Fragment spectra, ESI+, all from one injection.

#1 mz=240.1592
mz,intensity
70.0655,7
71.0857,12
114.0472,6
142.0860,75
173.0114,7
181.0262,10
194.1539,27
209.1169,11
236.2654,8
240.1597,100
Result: The ion is C13H22NO3+. Likely class: Carboxylic acids and derivatives. (p = 1.00). tR 239 s.
Assigned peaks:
  70.0655 C4H8N+
  71.0857 C5H11+
  142.0860 C7H12NO2+ (loss of C6H10O)
  194.1539 C12H20NO+ (loss of CH2O2)
  209.1169 C12H17O3+ (loss of CH5N)
  240.1597 C13H22NO3+ precursor

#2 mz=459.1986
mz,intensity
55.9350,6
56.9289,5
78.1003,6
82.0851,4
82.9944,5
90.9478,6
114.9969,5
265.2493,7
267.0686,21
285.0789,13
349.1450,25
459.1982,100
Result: Unknown. tR 246 s.

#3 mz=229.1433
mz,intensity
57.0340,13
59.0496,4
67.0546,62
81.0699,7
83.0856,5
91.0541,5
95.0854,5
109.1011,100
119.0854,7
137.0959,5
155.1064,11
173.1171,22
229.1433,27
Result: Likely formula C12H20O4 ([M+H]+, ion C12H21O4+). (p = 0.96). tR 246 s.
Assigned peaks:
  57.0340 C3H5O+
  59.0496 C3H7O+
  67.0546 C5H7+
  81.0699 C6H9+
  83.0856 C6H11+
  91.0541 C7H7+
  95.0854 C7H11+
  109.1011 C8H13+
  119.0854 C9H11+
  137.0959 C9H13O+ (loss of C3H8O3)
  155.1064 C9H15O2+ (loss of C3H6O2)
  173.1171 C9H17O3+ (loss of C3H4O)
  229.1433 C12H21O4+ precursor

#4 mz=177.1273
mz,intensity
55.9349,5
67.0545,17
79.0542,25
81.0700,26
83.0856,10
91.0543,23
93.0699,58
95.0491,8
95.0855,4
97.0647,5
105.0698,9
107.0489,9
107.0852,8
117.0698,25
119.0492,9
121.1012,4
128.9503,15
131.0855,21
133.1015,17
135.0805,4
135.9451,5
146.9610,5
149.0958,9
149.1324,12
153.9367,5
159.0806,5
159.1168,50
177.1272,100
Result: The ion is C12H17O+. (p = 1.00). tR 246 s.
Assigned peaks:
  67.0545 C5H7+
  79.0542 C6H7+ (loss of C6H10O)
  81.0700 C6H9+ (loss of C6H8O)
  83.0856 C6H11+ (loss of C6H6O)
  91.0543 C7H7+ (loss of C5H10O)
  93.0699 C7H9+ (loss of C5H8O)
  95.0491 C6H7O+ (loss of C6H10)
  95.0855 C7H11+ (loss of C5H6O)
  97.0647 C6H9O+ (loss of C6H8)
  105.0698 C8H9+ (loss of C4H8O)
  107.0489 C7H7O+ (loss of C5H10)
  107.0852 C8H11+ (loss of C4H6O)
  117.0698 C9H9+ (loss of C3H8O)
  119.0492 C8H7O+ (loss of C4H10)
  121.1012 C9H13+ (loss of C3H4O)
  131.0855 C10H11+ (loss of C2H6O)
  133.1015 C10H13+ (loss of C2H4O)
  135.0805 C9H11O+ (loss of C3H6)
  149.0958 C10H13O+ (loss of C2H4)
  149.1324 C11H17+ (loss of CO)
  159.1168 C12H15+ (loss of H2O)
  177.1272 C12H17O+ precursor

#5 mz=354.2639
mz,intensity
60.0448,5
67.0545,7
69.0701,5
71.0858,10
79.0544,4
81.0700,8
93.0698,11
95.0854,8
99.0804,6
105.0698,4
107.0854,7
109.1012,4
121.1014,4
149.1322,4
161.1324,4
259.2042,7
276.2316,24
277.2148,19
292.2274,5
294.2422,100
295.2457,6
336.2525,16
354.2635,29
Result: The ion is C20H36NO4+. (p = 1.00). tR 249 s.
Assigned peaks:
  60.0448 C2H6NO+
  67.0545 C5H7+
  69.0701 C5H9+
  71.0858 C5H11+
  79.0544 C6H7+
  81.0700 C6H9+
  93.0698 C7H9+
  95.0854 C7H11+
  99.0804 C6H11O+
  105.0698 C8H9+
  107.0854 C8H11+
  109.1012 C8H13+
  121.1014 C9H13+
  149.1322 C11H17+
  161.1324 C12H17+
  276.2316 C18H30NO+ (loss of C2H6O3)
  292.2274 C18H30NO2+ (loss of C2H6O2)
  294.2422 C18H32NO2+ (loss of C2H4O2)
  336.2525 C20H34NO3+ (loss of H2O)
  354.2635 C20H36NO4+ precursor

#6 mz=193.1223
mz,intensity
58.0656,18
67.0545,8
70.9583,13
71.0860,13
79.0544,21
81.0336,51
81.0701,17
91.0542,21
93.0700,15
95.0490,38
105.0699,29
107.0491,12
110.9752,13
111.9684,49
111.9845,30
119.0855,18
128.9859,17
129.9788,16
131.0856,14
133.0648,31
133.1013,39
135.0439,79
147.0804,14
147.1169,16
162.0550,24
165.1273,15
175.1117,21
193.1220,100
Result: The ion is C12H17O2+. (p = 0.98). tR 253 s.
Assigned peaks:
  67.0545 C5H7+
  71.0860 C5H11+
  79.0544 C6H7+
  81.0336 C5H5O+
  81.0701 C6H9+
  91.0542 C7H7+
  93.0700 C7H9+
  95.0490 C6H7O+ (loss of C6H10O)
  105.0699 C8H9+ (loss of C4H8O2)
  107.0491 C7H7O+ (loss of C5H10O)
  119.0855 C9H11+ (loss of C3H6O2)
  131.0856 C10H11+ (loss of C2H6O2)
  133.0648 C9H9O+ (loss of C3H8O)
  133.1013 C10H13+ (loss of C2H4O2)
  135.0439 C8H7O2+ (loss of C4H10)
  147.0804 C10H11O+ (loss of C2H6O)
  147.1169 C11H15+ (loss of CH2O2)
  165.1273 C11H17O+ (loss of CO)
  175.1117 C12H15O+ (loss of H2O)
  193.1220 C12H17O2+ precursor
Possible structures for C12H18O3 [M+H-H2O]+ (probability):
  46% 2-furan-octanoic acid, O=C(O)CCCCCCCc1ccco1
  5% Jasmonic acid, CCC=CCC1C(=O)CCC1CC(=O)O
  49% none of these

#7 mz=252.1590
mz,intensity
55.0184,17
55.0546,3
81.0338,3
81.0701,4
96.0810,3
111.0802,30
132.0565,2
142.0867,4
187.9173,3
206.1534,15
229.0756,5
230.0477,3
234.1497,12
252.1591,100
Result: Likely formula C14H21NO3 ([M+H]+, ion C14H22NO3+). (p = 0.80). tR 255 s.
Assigned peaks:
  55.0184 C3H3O+
  55.0546 C4H7+
  81.0338 C5H5O+
  81.0701 C6H9+
  96.0810 C6H10N+
  111.0802 C7H11O+
  142.0867 C7H12NO2+
  206.1534 C13H20NO+ (loss of CH2O2)
  234.1497 C14H20NO2+ (loss of H2O)
  252.1591 C14H22NO3+ precursor

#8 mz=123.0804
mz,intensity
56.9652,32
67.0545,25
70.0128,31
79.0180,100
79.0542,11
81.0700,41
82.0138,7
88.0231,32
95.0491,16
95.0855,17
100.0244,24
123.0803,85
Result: Likely formula C8H10O ([M+H]+, ion C8H11O+). (p = 0.96). tR 257 s.
Assigned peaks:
  67.0545 C5H7+ (loss of C3H4O)
  79.0180 C5H3O+ (loss of C3H8)
  79.0542 C6H7+ (loss of C2H4O)
  81.0700 C6H9+ (loss of C2H2O)
  95.0491 C6H7O+ (loss of C2H4)
  95.0855 C7H11+ (loss of CO)
  123.0803 C8H11O+ precursor

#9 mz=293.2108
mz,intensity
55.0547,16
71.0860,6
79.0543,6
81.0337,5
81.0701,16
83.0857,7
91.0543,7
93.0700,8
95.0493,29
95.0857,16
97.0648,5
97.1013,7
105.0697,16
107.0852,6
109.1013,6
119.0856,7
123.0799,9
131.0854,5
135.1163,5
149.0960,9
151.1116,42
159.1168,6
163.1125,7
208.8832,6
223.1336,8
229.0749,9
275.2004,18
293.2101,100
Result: The ion is C18H29O3+. (p = 1.00). tR 260 s.
Assigned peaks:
  55.0547 C4H7+
  71.0860 C5H11+
  79.0543 C6H7+
  81.0337 C5H5O+
  81.0701 C6H9+
  83.0857 C6H11+
  91.0543 C7H7+
  93.0700 C7H9+
  95.0493 C6H7O+
  95.0857 C7H11+
  97.0648 C6H9O+
  97.1013 C7H13+
  105.0697 C8H9+
  107.0852 C8H11+
  109.1013 C8H13+
  119.0856 C9H11+
  123.0799 C8H11O+
  131.0854 C10H11+
  135.1163 C10H15+
  149.0960 C10H13O+
  151.1116 C10H15O+
  159.1168 C12H15+
  163.1125 C11H15O+
  223.1336 C13H19O3+ (loss of C5H10)
  275.2004 C18H27O2+ (loss of H2O)
  293.2101 C18H29O3+ precursor

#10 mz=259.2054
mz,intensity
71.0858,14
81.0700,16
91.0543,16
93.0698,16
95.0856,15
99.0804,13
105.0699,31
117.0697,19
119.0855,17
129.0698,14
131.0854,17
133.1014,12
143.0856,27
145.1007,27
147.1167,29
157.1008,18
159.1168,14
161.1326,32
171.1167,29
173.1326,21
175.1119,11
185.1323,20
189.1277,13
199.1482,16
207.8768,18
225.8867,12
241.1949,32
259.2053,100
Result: The ion is C18H27O+. (p = 1.00). tR 262 s.
Assigned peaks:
  71.0858 C5H11+
  81.0700 C6H9+
  91.0543 C7H7+
  93.0698 C7H9+
  95.0856 C7H11+
  99.0804 C6H11O+
  105.0699 C8H9+
  117.0697 C9H9+
  119.0855 C9H11+
  129.0698 C10H9+
  131.0854 C10H11+
  133.1014 C10H13+
  143.0856 C11H11+
  145.1007 C11H13+
  147.1167 C11H15+
  157.1008 C12H13+
  159.1168 C12H15+
  161.1326 C12H17+ (loss of C6H10O)
  171.1167 C13H15+ (loss of C5H12O)
  173.1326 C13H17+ (loss of C5H10O)
  175.1119 C12H15O+ (loss of C6H12)
  185.1323 C14H17+ (loss of C4H10O)
  189.1277 C13H17O+ (loss of C5H10)
  199.1482 C15H19+ (loss of C3H8O)
  241.1949 C18H25+ (loss of H2O)
  259.2053 C18H27O+ precursor

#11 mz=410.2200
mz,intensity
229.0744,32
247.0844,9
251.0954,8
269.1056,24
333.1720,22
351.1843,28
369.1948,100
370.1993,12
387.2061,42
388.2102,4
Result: Unknown. tR 262 s.

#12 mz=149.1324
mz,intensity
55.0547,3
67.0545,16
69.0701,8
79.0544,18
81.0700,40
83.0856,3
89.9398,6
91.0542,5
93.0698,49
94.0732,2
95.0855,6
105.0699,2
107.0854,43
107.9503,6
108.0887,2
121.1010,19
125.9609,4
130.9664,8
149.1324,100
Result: The ion is C11H17+. (p = 1.00). tR 263 s.
Assigned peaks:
  55.0547 C4H7+ (loss of C7H10)
  67.0545 C5H7+ (loss of C6H10)
  69.0701 C5H9+ (loss of C6H8)
  79.0544 C6H7+ (loss of C5H10)
  81.0700 C6H9+ (loss of C5H8)
  83.0856 C6H11+ (loss of C5H6)
  91.0542 C7H7+ (loss of C4H10)
  93.0698 C7H9+ (loss of C4H8)
  95.0855 C7H11+ (loss of C4H6)
  105.0699 C8H9+ (loss of C3H8)
  107.0854 C8H11+ (loss of C3H6)
  121.1010 C9H13+ (loss of C2H4)
  149.1324 C11H17+ precursor

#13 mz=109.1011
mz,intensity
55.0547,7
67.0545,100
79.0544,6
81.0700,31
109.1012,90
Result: The ion is C8H13+. (p = 1.00). tR 263 s.
Assigned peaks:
  55.0547 C4H7+ (loss of C4H6)
  67.0545 C5H7+ (loss of C3H6)
  79.0544 C6H7+ (loss of C2H6)
  81.0700 C6H9+ (loss of C2H4)
  109.1012 C8H13+ precursor

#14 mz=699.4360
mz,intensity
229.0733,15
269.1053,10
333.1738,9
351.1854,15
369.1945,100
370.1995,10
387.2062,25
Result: No annotation. tR 265 s.

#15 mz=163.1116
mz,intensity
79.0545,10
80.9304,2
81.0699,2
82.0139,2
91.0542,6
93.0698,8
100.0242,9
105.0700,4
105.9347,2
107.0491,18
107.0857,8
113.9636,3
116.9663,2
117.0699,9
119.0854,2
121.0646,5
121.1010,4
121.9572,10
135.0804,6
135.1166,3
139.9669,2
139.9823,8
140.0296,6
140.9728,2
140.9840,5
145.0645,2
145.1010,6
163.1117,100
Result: The ion is C11H15O+. (p = 0.98). tR 265 s.
Assigned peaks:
  79.0545 C6H7+ (loss of C5H8O)
  81.0699 C6H9+ (loss of C5H6O)
  91.0542 C7H7+ (loss of C4H8O)
  93.0698 C7H9+ (loss of C4H6O)
  105.0700 C8H9+ (loss of C3H6O)
  107.0491 C7H7O+ (loss of C4H8)
  107.0857 C8H11+ (loss of C3H4O)
  117.0699 C9H9+ (loss of C2H6O)
  119.0854 C9H11+ (loss of C2H4O)
  121.0646 C8H9O+ (loss of C3H6)
  121.1010 C9H13+ (loss of C2H2O)
  135.0804 C9H11O+ (loss of C2H4)
  135.1166 C10H15+ (loss of CO)
  145.1010 C11H13+ (loss of H2O)
  163.1117 C11H15O+ precursor

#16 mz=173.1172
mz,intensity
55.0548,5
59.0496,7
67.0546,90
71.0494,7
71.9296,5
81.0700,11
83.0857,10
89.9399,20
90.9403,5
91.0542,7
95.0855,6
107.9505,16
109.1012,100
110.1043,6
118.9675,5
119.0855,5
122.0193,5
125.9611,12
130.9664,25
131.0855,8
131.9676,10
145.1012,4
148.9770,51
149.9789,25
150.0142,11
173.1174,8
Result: Likely formula C9H16O3 ([M+H]+, ion C9H17O3+). (p = 0.91). tR 266 s.
Assigned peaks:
  55.0548 C4H7+
  59.0496 C3H7O+
  67.0546 C5H7+
  71.0494 C4H7O+
  81.0700 C6H9+ (loss of C3H8O3)
  83.0857 C6H11+ (loss of C3H6O3)
  91.0542 C7H7+ (loss of C2H10O3)
  95.0855 C7H11+ (loss of C2H6O3)
  109.1012 C8H13+ (loss of CH2O2 + H2O)
  119.0855 C9H11+ (loss of 3 H2O)
  173.1174 C9H17O3+ precursor

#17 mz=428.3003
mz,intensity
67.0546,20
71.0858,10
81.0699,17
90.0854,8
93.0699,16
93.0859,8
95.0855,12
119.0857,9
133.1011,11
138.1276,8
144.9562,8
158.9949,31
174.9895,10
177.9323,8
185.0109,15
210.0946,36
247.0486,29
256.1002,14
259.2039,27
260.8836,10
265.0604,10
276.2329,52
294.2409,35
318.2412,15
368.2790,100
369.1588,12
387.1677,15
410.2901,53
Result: The ion is C23H42NO6+. (p = 0.93). tR 266 s.
Assigned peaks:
  67.0546 C5H7+
  71.0858 C5H11+
  81.0699 C6H9+
  93.0699 C7H9+
  95.0855 C7H11+
  119.0857 C9H11+
  133.1011 C10H13+
  138.1276 C9H16N+
  276.2329 C18H30NO+
  368.2790 C21H38NO4+ (loss of C2H4O2)
  410.2901 C23H40NO5+ (loss of H2O)

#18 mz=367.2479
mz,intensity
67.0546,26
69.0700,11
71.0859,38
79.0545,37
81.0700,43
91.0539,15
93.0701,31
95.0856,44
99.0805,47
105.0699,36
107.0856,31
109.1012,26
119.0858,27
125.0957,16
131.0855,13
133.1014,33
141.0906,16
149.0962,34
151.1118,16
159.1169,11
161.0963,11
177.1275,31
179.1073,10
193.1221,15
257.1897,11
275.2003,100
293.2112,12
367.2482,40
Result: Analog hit: FA 18:2;O3 | [M+H-H2O]+ | delta +56.0262 | +C3H4O. That gives C21H35O5+. The formula is firmer than the structure. tR 271 s.
Assigned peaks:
  67.0546 C5H7+
  69.0700 C5H9+
  79.0545 C6H7+
  81.0700 C6H9+
  91.0539 C7H7+
  93.0701 C7H9+
  95.0856 C7H11+
  105.0699 C8H9+
  107.0856 C8H11+
  109.1012 C8H13+
  119.0858 C9H11+
  125.0957 C8H13O+
  131.0855 C10H11+
  133.1014 C10H13+
  149.0962 C10H13O+
  151.1118 C10H15O+
  159.1169 C12H15+
  161.0963 C11H13O+
  177.1275 C12H17O+
  179.1073 C11H15O2+
  193.1221 C12H17O2+
  257.1897 C18H25O+
  275.2003 C18H27O2+ (loss of C3H8O3)
  293.2112 C18H29O3+ (loss of C3H6O2)
  367.2482 C21H35O5+ precursor

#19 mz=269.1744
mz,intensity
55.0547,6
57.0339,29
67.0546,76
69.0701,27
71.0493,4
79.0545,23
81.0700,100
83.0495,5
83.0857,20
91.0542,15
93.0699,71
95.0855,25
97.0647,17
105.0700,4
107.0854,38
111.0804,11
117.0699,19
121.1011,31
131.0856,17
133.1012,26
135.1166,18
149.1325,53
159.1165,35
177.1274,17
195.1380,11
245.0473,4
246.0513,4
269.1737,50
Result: The ion is C15H25O4+. (p = 1.00). tR 271 s.
Assigned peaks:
  55.0547 C4H7+
  57.0339 C3H5O+
  67.0546 C5H7+
  69.0701 C5H9+
  71.0493 C4H7O+
  79.0545 C6H7+
  81.0700 C6H9+
  83.0495 C5H7O+
  83.0857 C6H11+
  91.0542 C7H7+
  93.0699 C7H9+
  95.0855 C7H11+
  97.0647 C6H9O+
  105.0700 C8H9+
  107.0854 C8H11+
  111.0804 C7H11O+
  117.0699 C9H9+
  121.1011 C9H13+
  131.0856 C10H11+
  133.1012 C10H13+
  135.1166 C10H15+
  149.1325 C11H17+
  159.1165 C12H15+
  177.1274 C12H17O+ (loss of C3H8O3)
  195.1380 C12H19O2+ (loss of C3H6O2)
  269.1737 C15H25O4+ precursor

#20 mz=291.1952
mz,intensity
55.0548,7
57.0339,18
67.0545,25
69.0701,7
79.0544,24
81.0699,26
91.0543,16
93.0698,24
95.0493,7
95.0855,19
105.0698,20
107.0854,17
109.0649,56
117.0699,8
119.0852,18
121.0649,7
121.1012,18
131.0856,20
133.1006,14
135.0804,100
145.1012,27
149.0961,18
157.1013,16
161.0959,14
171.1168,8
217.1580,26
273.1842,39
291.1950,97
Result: The ion is C18H27O3+. (p = 1.00). tR 272 s.
Assigned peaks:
  55.0548 C4H7+
  57.0339 C3H5O+
  67.0545 C5H7+
  69.0701 C5H9+
  79.0544 C6H7+
  81.0699 C6H9+
  91.0543 C7H7+
  93.0698 C7H9+
  95.0493 C6H7O+
  95.0855 C7H11+
  105.0698 C8H9+
  107.0854 C8H11+
  109.0649 C7H9O+
  117.0699 C9H9+
  119.0852 C9H11+
  121.0649 C8H9O+
  121.1012 C9H13+
  131.0856 C10H11+
  133.1006 C10H13+
  135.0804 C9H11O+
  145.1012 C11H13+
  149.0961 C10H13O+
  157.1013 C12H13+
  161.0959 C11H13O+
  171.1168 C13H15+
  217.1580 C15H21O+ (loss of C3H6O2)
  273.1842 C18H25O2+ (loss of H2O)
  291.1950 C18H27O3+ precursor

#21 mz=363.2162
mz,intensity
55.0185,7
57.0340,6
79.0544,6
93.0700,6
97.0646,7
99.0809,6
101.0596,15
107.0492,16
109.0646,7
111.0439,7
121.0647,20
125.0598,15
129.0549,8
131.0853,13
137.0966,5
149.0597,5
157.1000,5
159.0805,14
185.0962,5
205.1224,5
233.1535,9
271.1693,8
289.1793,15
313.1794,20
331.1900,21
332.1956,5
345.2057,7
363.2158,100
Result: The ion is C21H31O5+. (p = 0.99). tR 273 s.
Assigned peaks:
  55.0185 C3H3O+
  57.0340 C3H5O+
  79.0544 C6H7+
  93.0700 C7H9+
  97.0646 C6H9O+
  99.0809 C6H11O+
  101.0596 C5H9O2+
  107.0492 C7H7O+
  109.0646 C7H9O+
  111.0439 C6H7O2+
  121.0647 C8H9O+
  125.0598 C7H9O2+
  129.0549 C6H9O3+
  131.0853 C10H11+
  137.0966 C9H13O+
  149.0597 C9H9O2+
  159.0805 C11H11O+
  185.0962 C13H13O+
  205.1224 C13H17O2+
  233.1535 C15H21O2+
  271.1693 C18H23O2+ (loss of C3H8O3)
  289.1793 C18H25O3+ (loss of C3H6O2)
  313.1794 C20H25O3+ (loss of CH6O2)
  331.1900 C20H27O4+ (loss of CH4O)
  345.2057 C21H29O4+ (loss of H2O)
  363.2158 C21H31O5+ precursor
Possible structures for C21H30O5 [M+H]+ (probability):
  5% CCCCCC(=O)C=CC1=C(CC2OC2CCCC(=O)OC)C(=O)CC1 (in silico)
  4% CCCCCC#CCC1C=CC(=O)C1C(O)C1OC1CCCC(=O)OC
  91% none of these

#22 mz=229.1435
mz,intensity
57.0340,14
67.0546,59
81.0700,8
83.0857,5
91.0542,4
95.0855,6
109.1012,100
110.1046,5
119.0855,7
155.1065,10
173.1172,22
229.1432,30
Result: Likely formula C12H20O4 ([M+H]+, ion C12H21O4+). (p = 0.96). tR 277 s.
Assigned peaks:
  57.0340 C3H5O+
  67.0546 C5H7+
  81.0700 C6H9+
  83.0857 C6H11+
  91.0542 C7H7+
  95.0855 C7H11+
  109.1012 C8H13+
  119.0855 C9H11+
  155.1065 C9H15O2+ (loss of C3H6O2)
  173.1172 C9H17O3+ (loss of C3H4O)
  229.1432 C12H21O4+ precursor

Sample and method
Organism or sample type: Mus musculus
Instrument: Q Exactive
Preparation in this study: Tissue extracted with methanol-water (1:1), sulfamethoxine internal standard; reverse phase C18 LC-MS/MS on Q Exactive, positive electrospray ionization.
Sex: female
Extract: methanol-water (1:1)
Method: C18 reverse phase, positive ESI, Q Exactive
Project: ABX 3D Mouse Plates 17-21
Keywords: Antibiotics, mouse models
Accession: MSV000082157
